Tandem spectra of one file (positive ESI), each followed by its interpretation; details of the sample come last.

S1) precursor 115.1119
55.0548:476[C4H7+] 57.0342:31 59.0496:40[C3H7O+] 69.0338:92 69.0703:999[C5H9+] 73.0650:210[C4H9O+] 74.0603:27 74.0967:96 86.0604:38 87.0444:34 91.0575:26 97.0286:27 97.0648:323 97.1014:43[C7H13+]
Assignment: Ion C7H15O+, likely [M+H]+ of C7H14O; structure open. Confidence 0.92. RT = 0.5 min

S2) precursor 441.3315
58.0656:115[C3H8N+] 62.0071:52 117.9724:59 140.1433:546[C9H18N+] 184.1694:141[C11H22NO+] 307.0139:62 341.2443:118[C18H33N2O4+] 422.1465:66 441.3318:999[C24H45N2O5+ precursor]
Assignment: Ion C24H45N2O5+, likely [M+H]+ of C24H44N2O5; structure open. Confidence 0.96. RT = 1.4 min

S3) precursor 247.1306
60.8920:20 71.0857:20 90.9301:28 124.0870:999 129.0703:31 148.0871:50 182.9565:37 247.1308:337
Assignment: Composition C13H20NaO3+; not identified further. This ion alone may not settle the call. Confidence 0.98. RT = 3.3 min

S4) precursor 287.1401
57.0704:175[C4H9+] 66.0206:28 84.9599:49 135.0287:33 147.1173:36 150.8776:34 175.0155:999[C6H8O4P+] 222.8988:68 231.0777:347[C10H16O4P+] 240.9106:267 279.0986:30
Assignment: Ion C14H24O4P+, likely [M+H]+ of C14H23O4P; structure open. Confidence 0.97. RT = 3.8 min.
Structure candidates for C14H23O4P [M+H]+, most likely first: (2,4-ditert-butylphenyl) dihydrogen phosphate, CC(C)(C)c1ccc(OP(=O)(O)O)c(C(C)(C)C)c1, p=30%; (3,5-ditert-butylphenyl) dihydrogen phosphate, CC(C)(C)c1cc(OP(=O)(O)O)cc(C(C)(C)C)c1, p=20%; none of these, p=50%

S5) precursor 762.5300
57.0704:97[C4H9+] 67.0545:59[C5H7+] 71.0857:74[C5H11+] 81.0701:191[C6H9+] 83.0858:66[C6H11+] 86.0966:54 95.0855:216[C7H11+] 97.1016:70[C7H13+] 109.1012:44[C8H13+] 111.1167:47[C8H15+] 184.0735:999 363.3730:46 373.1969:45 577.5187:532[C37H69O4+]
Assignment: [M+H]+ of PS 34:1, C40H76NO10P (rule-based lipid annotation). Only the total of carbons and double bonds is known. RT = 4.1 min

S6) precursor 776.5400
57.0706:364[C4H9+] 67.0548:235[C5H7+] 69.0702:279[C5H9+] 71.0858:135[C5H11+] 81.0702:322[C6H9+] 83.0858:354[C6H11+] 85.1013:135[C6H13+] 95.0857:506[C7H11+] 97.1010:256[C7H13+] 109.1011:266[C8H13+] 123.1167:93[C9H15+] 184.0736:607 591.5349:999[C38H71O4+] 592.5406:127
Assignment: phosphatidylserine; PS 35:1; C41H78NO10P; [M+H]+. RT = 4.7 min

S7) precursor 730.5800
57.0341:145[C3H5O+] 57.0704:386[C4H9+] 69.0702:172[C5H9+] 71.0859:360[C5H11+] 81.0702:111[C6H9+] 83.0859:184[C6H11+] 85.1014:284[C6H13+] 86.0968:126[C5H12N+] 95.0857:140[C7H11+] 97.1014:136[C7H13+] 111.1174:93[C8H15+] 184.0735:999[C5H15NO4P+] 339.2901:343[C21H39O3+] 589.5557:340[C39H73O3+]
Assignment: Composition C41H81NO7P+; not identified further. Confidence 0.99. RT = 4.9 min

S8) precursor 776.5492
57.0704:330[C4H9+] 67.0547:196[C5H7+] 69.0703:216[C5H9+] 71.0860:231[C5H11+] 81.0700:272[C6H9+] 83.0858:211[C6H11+] 85.1014:136[C6H13+] 95.0856:396[C7H11+] 97.1011:230[C7H13+] 109.1012:162[C8H13+] 123.1167:130[C9H15+] 184.0733:884[C5H15NO4P+] 591.5342:999[C38H71O4+] 592.5378:146
Assignment: Ion C41H79NO10P+, likely [M+H]+ of C41H78NO10P; structure open. Confidence 0.98. RT = 4.9 min

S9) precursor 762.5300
57.0704:39 60.0813:30 69.0703:28 71.0860:30 81.0701:38 83.0858:33 86.0966:108[C5H12N+] 95.0856:48[C7H11+] 109.1012:25 125.0000:46[C2H6O4P+] 184.0735:999[C5H15NO4P+] 185.0770:169 186.0779:37 577.5203:101[C37H69O4+]
Assignment: Ion C40H77NO10P+, likely [M+H]+ of C40H76NO10P; structure open. Confidence 0.98. RT = 5.1 min

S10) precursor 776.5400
57.0705:59[C4H9+] 67.0546:69[C5H7+] 69.0702:43[C5H9+] 71.0857:59[C5H11+] 81.0701:90[C6H9+] 83.0858:61[C6H11+] 85.1013:51[C6H13+] 86.0966:104[C5H12N+] 95.0856:116[C7H11+] 97.1011:47[C7H13+] 109.1012:61[C8H13+] 184.0735:999[C5H15NO4P+] 185.0770:145 591.5345:141[C38H71O4+]
Assignment: Ion C41H79NO10P+, likely [M+H]+ of C41H78NO10P; structure open. Likely class: Glycerophospholipids. Confidence 0.98. RT = 5.2 min

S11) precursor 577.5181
55.0548:239[C4H7+] 57.0704:710[C4H9+] 67.0546:399[C5H7+] 69.0703:632[C5H9+] 71.0858:543[C5H11+] 81.0700:726[C6H9+] 83.0857:647[C6H11+] 85.1013:336[C6H13+] 95.0856:994[C7H11+] 97.1012:378[C7H13+] 109.1013:524[C8H13+] 121.1011:242[C9H13+] 135.1169:266[C10H15+] 577.5204:999[C37H69O4+ precursor]
Assignment: Composition C37H69O4+; not identified further. Confidence 1.00. RT = 5.3 min

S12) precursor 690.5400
57.0340:111[C3H5O+] 57.0704:312[C4H9+] 69.0702:58[C5H9+] 71.0859:312[C5H11+] 81.0702:45[C6H9+] 83.0857:57[C6H11+] 85.1014:196[C6H13+] 86.0967:93[C5H12N+] 109.1009:44[C8H13+] 124.9997:42[C2H6O4P+] 184.0734:999[C5H15NO4P+] 185.0773:63 549.5319:194 550.5311:62
Assignment: Level 3: PC O-30:1 | C38H76NO7P | [M+H]+. Only the total of carbons and double bonds is known. RT = 5.4 min

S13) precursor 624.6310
59.0497:86 60.0449:353 67.0547:154 70.0655:148 81.0702:219 83.0857:190 87.0444:166 95.0859:324[C7H11+] 266.2848:558[C18H36N+] 284.2951:721[C18H38NO+] 302.3057:88[C18H40NO2+] 340.3570:505[C22H46NO+] 606.6199:999[C40H80NO2+] 607.6157:92
Assignment: C40H81NO3, [M+H]+: Cer 40:0;O2 or an isomer (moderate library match). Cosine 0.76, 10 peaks. RT = 6.8 min

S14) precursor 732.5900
57.0704:25 59.0496:29 60.0812:10 71.0859:33 73.0287:12 85.1015:23 86.0966:121[C5H12N+] 87.0442:110[C4H7O2+] 88.0475:12 124.9997:40[C2H6O4P+] 184.0735:999[C5H15NO4P+] 185.0765:29 381.3723:30
Assignment: Level 3: PC O-33:1 | C41H82NO7P | [M+H]+. Sum composition; the individual chains are not resolved. RT = 6.9 min

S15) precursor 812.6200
57.0705:14 60.0813:24 69.0703:12 71.0859:11 81.0702:16 86.0966:172[C5H12N+] 95.0857:19 110.0215:15 120.9663:49 125.0000:51[C2H6O4P+] 146.9819:108 184.0736:999[C5H15NO4P+] 185.0769:32 207.9984:173
Assignment: [M+H]+ of PC 38:3, C46H86NO8P. Confidence 0.94. RT = 7.7 min

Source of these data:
Instrument: Q Exactive
Study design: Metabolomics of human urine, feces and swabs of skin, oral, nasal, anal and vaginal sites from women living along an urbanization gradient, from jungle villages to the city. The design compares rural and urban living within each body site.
This injection: run type: blank; method: C18 positive ESI, Q Exactive
Data set: Amerindians UrbanizationGradient
